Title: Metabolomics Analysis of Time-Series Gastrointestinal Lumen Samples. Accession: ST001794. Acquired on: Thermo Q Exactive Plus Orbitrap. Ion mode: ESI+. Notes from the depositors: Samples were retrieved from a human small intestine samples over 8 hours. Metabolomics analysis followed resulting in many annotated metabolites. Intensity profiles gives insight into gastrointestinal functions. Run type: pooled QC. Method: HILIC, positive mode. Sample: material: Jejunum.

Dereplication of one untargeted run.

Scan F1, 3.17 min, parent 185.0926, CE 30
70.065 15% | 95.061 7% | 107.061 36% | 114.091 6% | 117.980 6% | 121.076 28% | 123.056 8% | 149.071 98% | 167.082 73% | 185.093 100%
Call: C8H13N2O3+; most likely C8H12N2O3 as [M+H]+. No structure assigned. Likely class: Diazines. Confidence 0.96.
Possible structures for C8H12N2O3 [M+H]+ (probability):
- 0.19 4-pyrazin-2-ylbutane-1,2,3-triol, OCC(O)C(O)Cc1cnccn1
- 0.18 3-[3-(hydroxymethyl)pyrazin-2-yl]propane-1,2-diol, OCc1nccnc1CC(O)CO
- 0.63 not listed
Peaks:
- m/z 70.065 C4H8N+
- m/z 95.061 C5H7N2+ loss of C3H6O3
- m/z 107.061 C6H7N2+ loss of C2H6O3
- m/z 114.091 C6H12NO+ loss of C2HNO2
- m/z 121.076 C7H9N2+ loss of CH2O2 + H2O
- m/z 123.056 C6H7N2O+ loss of C2H6O2
- m/z 149.071 C8H9N2O+ loss of 2 H2O
- m/z 167.082 C8H11N2O2+ loss of H2O
- m/z 185.093 C8H13N2O3+ (precursor)

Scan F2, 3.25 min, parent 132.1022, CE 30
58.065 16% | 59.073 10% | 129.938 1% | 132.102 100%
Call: C6H14NO2+; most likely C6H13NO2 as [M+H]+. No structure assigned. Confidence 0.93.
Peaks:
- m/z 58.065 C3H8N+ loss of C3H6O2
- m/z 132.102 C6H14NO2+ (precursor)

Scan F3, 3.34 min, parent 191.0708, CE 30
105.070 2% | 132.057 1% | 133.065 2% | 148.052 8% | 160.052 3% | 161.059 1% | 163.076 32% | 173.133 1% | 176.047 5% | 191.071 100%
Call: The ion is C11H11O3+. Likely class: Cinnamic acids and derivatives. Confidence 1.00.
Peaks:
- m/z 105.070 C8H9+ loss of C3H2O3
- m/z 133.065 C9H9O+ loss of C2H2O2
- m/z 148.052 C9H8O2+•
- m/z 163.076 C10H11O2+ loss of CO
- m/z 176.047 C10H8O3+•
- m/z 191.071 C11H11O3+ (precursor)

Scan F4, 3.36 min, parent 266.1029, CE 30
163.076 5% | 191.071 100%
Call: The ion is C13H16NO5+. Confidence 0.99.
Peaks:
- m/z 163.076 C10H11O2+
- m/z 191.071 C11H11O3+ loss of C2H5NO2

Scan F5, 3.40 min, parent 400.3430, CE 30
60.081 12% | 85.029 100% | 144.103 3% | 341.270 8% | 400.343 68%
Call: The ion is C23H46NO4+. Likely class: Fatty Acyls. Confidence 1.00.
Peaks:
- m/z 60.081 C3H10N+
- m/z 85.029 C4H5O2+
- m/z 341.270 C20H37O4+ loss of C3H9N
- m/z 400.343 C23H46NO4+ (precursor)

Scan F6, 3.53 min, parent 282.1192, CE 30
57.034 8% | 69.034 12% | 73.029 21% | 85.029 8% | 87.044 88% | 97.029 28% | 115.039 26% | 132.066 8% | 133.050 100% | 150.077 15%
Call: The ion is C10H20NO8+. Confidence 1.00.
Peaks:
- m/z 57.034 C3H5O+
- m/z 69.034 C4H5O+
- m/z 73.029 C3H5O2+
- m/z 85.029 C4H5O2+
- m/z 87.044 C4H7O2+
- m/z 97.029 C5H5O2+
- m/z 115.039 C5H7O3+
- m/z 133.050 C5H9O4+
- m/z 150.077 C5H12NO4+

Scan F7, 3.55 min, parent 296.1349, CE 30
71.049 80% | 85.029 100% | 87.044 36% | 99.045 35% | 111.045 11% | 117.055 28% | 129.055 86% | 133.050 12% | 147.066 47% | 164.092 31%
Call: The ion is C11H22NO8+. Confidence 1.00.
Peaks:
- m/z 71.049 C4H7O+
- m/z 85.029 C4H5O2+
- m/z 87.044 C4H7O2+
- m/z 99.045 C5H7O2+
- m/z 111.045 C6H7O2+
- m/z 117.055 C5H9O3+
- m/z 129.055 C6H9O3+
- m/z 133.050 C5H9O4+
- m/z 147.066 C6H11O4+
- m/z 164.092 C6H14NO4+

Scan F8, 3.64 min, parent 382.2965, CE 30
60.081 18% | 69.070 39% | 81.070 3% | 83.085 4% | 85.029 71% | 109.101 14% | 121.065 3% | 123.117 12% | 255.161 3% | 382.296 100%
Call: The ion is C22H40NO4+. Confidence 1.00.
Peaks:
- m/z 60.081 C3H10N+
- m/z 69.070 C5H9+
- m/z 83.085 C6H11+
- m/z 85.029 C4H5O2+
- m/z 109.101 C8H13+
- m/z 121.065 C8H9O+
- m/z 123.117 C9H15+
- m/z 382.296 C22H40NO4+ (precursor)

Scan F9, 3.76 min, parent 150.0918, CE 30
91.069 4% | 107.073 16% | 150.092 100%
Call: The ion is C9H12NO+. Confidence 0.97.
Peaks:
- m/z 107.073 C7H9N+•
- m/z 150.092 C9H12NO+ (precursor)

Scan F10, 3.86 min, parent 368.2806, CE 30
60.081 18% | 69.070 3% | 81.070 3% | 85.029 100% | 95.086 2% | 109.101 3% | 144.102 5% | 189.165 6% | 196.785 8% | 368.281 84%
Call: The ion is C21H38NO4+. Likely class: Fatty Acyls. Confidence 1.00.
Peaks:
- m/z 60.081 C3H10N+
- m/z 85.029 C4H5O2+
- m/z 144.102 C7H14NO2+
- m/z 189.165 C14H21+
- m/z 368.281 C21H38NO4+ (precursor)

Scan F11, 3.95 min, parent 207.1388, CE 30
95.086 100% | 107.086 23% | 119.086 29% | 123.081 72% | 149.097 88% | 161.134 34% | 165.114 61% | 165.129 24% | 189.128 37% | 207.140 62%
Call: The ion is C13H19O2+. Confidence 0.99.
Peaks:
- m/z 95.086 C7H11+
- m/z 107.086 C8H11+
- m/z 119.086 C9H11+ loss of C4H8O2
- m/z 123.081 C8H11O+ loss of C5H8O
- m/z 149.097 C10H13O+ loss of C3H6O
- m/z 161.134 C12H17+ loss of CH2O2
- m/z 165.129 C11H17O+ loss of C2H2O
- m/z 189.128 C13H17O+ loss of H2O
- m/z 207.140 C13H19O2+ (precursor)

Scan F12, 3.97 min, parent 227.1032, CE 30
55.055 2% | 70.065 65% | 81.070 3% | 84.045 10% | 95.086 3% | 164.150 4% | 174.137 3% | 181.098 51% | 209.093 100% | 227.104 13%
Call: C10H15N2O4+; most likely C10H14N2O4 as [M+H]+. No structure assigned. Likely class: Carboxylic acids and derivatives. Confidence 0.98.
Possible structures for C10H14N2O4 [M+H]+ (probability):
- 0.57 Cyclo(Pro-Glu), O=C(O)CCC1NC(=O)C2CCCN2C1=O
- 0.04 PyroGlu-Pro, O=C1CCC(C(=O)N2CCCC2C(=O)O)N1
- 0.03 O=C(O)C1CCC(=O)N1C(=O)C1CCCN1
- 0.36 not listed
Peaks:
- m/z 70.065 C4H8N+
- m/z 84.045 C4H6NO+
- m/z 181.098 C9H13N2O2+ loss of CH2O2
- m/z 209.093 C10H13N2O3+ loss of H2O
- m/z 227.104 C10H15N2O4+ (precursor)

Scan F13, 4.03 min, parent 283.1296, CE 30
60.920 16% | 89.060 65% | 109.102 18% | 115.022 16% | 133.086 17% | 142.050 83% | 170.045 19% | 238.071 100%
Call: The ion is C13H19N2O5+. Confidence 0.94.
Peaks:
- m/z 89.060 C4H9O2+
- m/z 109.102 C8H13+
- m/z 133.086 C6H13O3+
- m/z 142.050 C6H8NO3+
- m/z 170.045 C7H8NO4+
- m/z 238.071 C11H12NO5+ loss of C2H7N

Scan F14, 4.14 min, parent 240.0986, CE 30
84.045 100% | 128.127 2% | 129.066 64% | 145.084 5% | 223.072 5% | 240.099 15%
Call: The ion is C10H14N3O4+. Likely class: Carboxylic acids and derivatives. Confidence 0.99.
Peaks:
- m/z 84.045 C4H6NO+
- m/z 129.066 C5H9N2O2+
- m/z 223.072 C10H11N2O4+ loss of NH3
- m/z 240.099 C10H14N3O4+ (precursor)

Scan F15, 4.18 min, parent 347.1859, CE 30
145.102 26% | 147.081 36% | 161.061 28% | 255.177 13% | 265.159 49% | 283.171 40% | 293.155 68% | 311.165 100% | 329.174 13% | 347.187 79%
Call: The ion is C20H27O5+. Confidence 0.99.
Peaks:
- m/z 145.102 C11H13+
- m/z 147.081 C10H11O+
- m/z 161.061 C10H9O2+
- m/z 265.159 C19H21O+ loss of CH6O4
- m/z 283.171 C19H23O2+ loss of CH2O2 + H2O
- m/z 293.155 C20H21O2+ loss of 3 H2O
- m/z 311.165 C20H23O3+ loss of 2 H2O
- m/z 347.187 C20H27O5+ (precursor)

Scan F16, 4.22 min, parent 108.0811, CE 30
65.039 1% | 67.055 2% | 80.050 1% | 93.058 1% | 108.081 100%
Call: The ion is C7H10N+. Likely class: Pyridines and derivatives. Confidence 1.00.
Peaks:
- m/z 65.039 C5H5+ loss of C2H5N
- m/z 67.055 C5H7+ loss of C2H3N
- m/z 80.050 C5H6N+ loss of C2H4
- m/z 93.058 C6H7N+•
- m/z 108.081 C7H10N+ (precursor)

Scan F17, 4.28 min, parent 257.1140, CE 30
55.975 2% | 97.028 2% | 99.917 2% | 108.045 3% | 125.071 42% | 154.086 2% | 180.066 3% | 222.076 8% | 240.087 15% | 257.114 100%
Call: C11H17N2O5+; most likely C11H16N2O5 as [M+H]+. No structure assigned. Confidence 0.86.
Possible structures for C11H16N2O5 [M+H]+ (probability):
- 0.33 1-(beta-Ribofuranosyl)-1,4-dihydronicotinamide, NC(=O)C1=CN(C2OC(CO)C(O)C2O)C=CC1
- 0.03 NC(=O)C1=CN(C2(O)COC(CO)C2O)C=CC1
- 0.64 not listed
Peaks:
- m/z 97.028 C5H5O2+
- m/z 108.045 C6H6NO+
- m/z 125.071 C6H9N2O+
- m/z 154.086 C8H12NO2+
- m/z 180.066 C9H10NO3+ loss of C2H7NO2
- m/z 240.087 C11H14NO5+ loss of NH3
- m/z 257.114 C11H17N2O5+ (precursor)

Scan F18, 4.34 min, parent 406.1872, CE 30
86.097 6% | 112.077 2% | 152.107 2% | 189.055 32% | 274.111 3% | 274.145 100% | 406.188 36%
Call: C21H28NO7+; most likely C21H27NO7 as [M+H]+. No structure assigned. Confidence 0.98.
Possible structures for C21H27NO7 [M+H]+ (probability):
- 0.09 O=C(C=CC=Cc1ccc(OC2OCC(O)C(O)C2O)c(O)c1)N1CCCCC1 (in silico)
- 0.08 O=C(C=CC=Cc1ccc(O)c(OC2OCC(O)C(O)C2O)c1)N1CCCCC1 (in silico)
- 0.83 not listed
Peaks:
- m/z 86.097 C5H12N+
- m/z 189.055 C11H9O3+
- m/z 274.145 C16H20NO3+
- m/z 406.188 C21H28NO7+ (precursor)

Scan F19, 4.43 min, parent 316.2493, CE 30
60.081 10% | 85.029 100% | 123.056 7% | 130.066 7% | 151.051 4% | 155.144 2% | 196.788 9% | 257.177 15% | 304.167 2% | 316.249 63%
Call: CAR 10:0, C17H33NO4, [M+H]+; acylcarnitine by its class-specific fragments.
Peaks:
- m/z 60.081 C3H10N+
- m/z 85.029 C4H5O2+
- m/z 130.066 C9H8N+
- m/z 316.249 C17H34NO4+ (precursor)

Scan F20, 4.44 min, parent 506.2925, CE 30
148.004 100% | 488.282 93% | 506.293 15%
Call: C26H45NNaO5S+; most likely C26H45NO5S as [M+Na]+. No structure assigned. Likely class: Steroids and steroid derivatives. Confidence 0.98.
Possible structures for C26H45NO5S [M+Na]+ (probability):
- 0.08 CC(CCC(=O)NCCS(=O)(=O)O)C1CCC2C3C(O)CC4CCCCC4(C)C3CCC12C
- 0.04 CC(CCC(=O)NCCS(=O)(=O)O)C1CCC2C3CCC4CC(O)CCC4(C)C3CC(C)C12
- 0.88 not listed
Peaks:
- m/z 488.282 C26H43NNaO4S+ loss of H2O
- m/z 506.293 C26H45NNaO5S+ (precursor)
